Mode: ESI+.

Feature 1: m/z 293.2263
Major: 67.0546 [C5H7+], 81.0701 [C6H9+], 95.0856 [C7H11+], 109.1011 [C8H13+], 293.2264 [precursor]
Moderate: 123.1168 [C9H15+], 159.1169 [C12H15+]
Minor: 85.0471, 105.0691 [C8H9+], 107.0860 [C8H11+], 121.1014 [C9H13+], 157.1019 [C12H13+], 169.1004 [C13H13+], 183.1171 [C14H15+], 192.9907, 209.1324 [C16H17+ (C6H12 lost)], 237.1635 [C18H21+ (C4H8 lost)], 251.1809
Identity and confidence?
Composition C22H29+; not identified further. (p = 0.95). Elutes at 7.2 min.

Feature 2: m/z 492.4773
Major: 264.2685 [C18H34N+]
Moderate: 252.2700 [C17H34N+], 282.2793 [C18H36NO+]
Minor: 61.9956, 70.9514, 82.0653 [C5H8N+], 111.8589, 236.2386 [C16H30N+], 262.7491, 265.2699, 475.3192
Annotation?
[M+H-H2O]+ of Cer 18:1;O2/14:0, C32H63NO3 (rule-based lipid annotation). Double-bond positions are not determined. Elutes at 9.9 min.

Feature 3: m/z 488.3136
Major: 95.0856 [C7H11+], 316.2993 [C22H38N+], 334.3105 [C22H40NO+], 470.3047 [C25H45NO5P+ (H2O lost)], 488.3136 [precursor]
Moderate: 67.0546 [C5H7+], 81.0700 [C6H9+], 93.0702 [C7H9+], 107.0856 [C8H11+], 109.1011 [C8H13+]
Minor: 69.0703 [C5H9+], 79.0546 [C6H7+], 83.0857 [C6H11+], 98.9842 [H4O4P+], 104.1066 [C5H14NO+], 105.0700 [C8H9+], 121.1013 [C9H13+], 131.0859 [C10H11+], 133.1012 [C10H13+], 142.0266 [C2H9NO4P+], 273.2575 [C20H33+], 335.3133
Annotation?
C25H47NO6P+; most likely C25H46NO6P as [M+H]+. No structure assigned. (p = 0.86). Elutes at 6.3 min.
Candidates for C25H46NO6P [M+H]+, with the chance of each: 0.14 CCCCCC=CCC=CCC=CCC=CCCCCNCCOP(=O)(O)OCC(O)CO (in silico); 0.06 CCCCCC=CCC=CCCCCCCCCC#COCC(O)COP(=O)(O)OCCN; 0.80 other

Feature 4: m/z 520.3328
Major: 89.0598 [C4H9O2+], 133.0862 [C6H13O3+]
Moderate: 70.0654, 177.1131 [C8H17O4+]
Minor: 52.0568, 60.0451, 84.0445, 84.0809, 86.0966, 87.0443 [C4H7O2+], 91.9258, 95.1300, 104.0529, 107.0705, 110.0714, 129.1025, 131.0704, 161.0266, 397.1974, 503.3012
Which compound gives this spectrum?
Composition C22H50NO12+; not identified further. Likely class: Organooxygen compounds. (p = 0.98). Elutes at 2.8 min.

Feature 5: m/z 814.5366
Major: 184.0737
Moderate: 120.9661, 164.0087 [C2H8NNaO4P+]
Minor: 59.0497 [C3H7O+], 155.9847 [C5H3NO3P+], 315.8816, 471.6821, 536.7945, 539.0369, 673.5222
Annotation?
Composition C45H78NNaO8P+; not identified further. Likely class: Glycerophospholipids. Another ion of the same compound would help confirm this. (p = 0.96). Elutes at 9.2 min.

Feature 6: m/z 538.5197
Major: 264.2688 [C18H34N+]
Moderate: 252.2680 [C17H34N+], 282.2796 [C18H36NO+]
Minor: 82.0654, 93.0473, 265.2729, 268.3357, 522.7008
What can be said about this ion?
Fragments are those of a ceramide. Mass fits Cer 18:1;O2/16:0, C34H67NO3, as [M+H]+. Double-bond positions are not determined. Elutes at 10.4 min.

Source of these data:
Species: Mus musculus
Instrument: Q Exactive
Sample metadata: material: colon; method: reverse phase C18, positive ESI, Q Exactive; extract: methanol-water (1:1)
Title: ABX 3D Mouse Plates 1-16
Tags: 3DMouse
Accession: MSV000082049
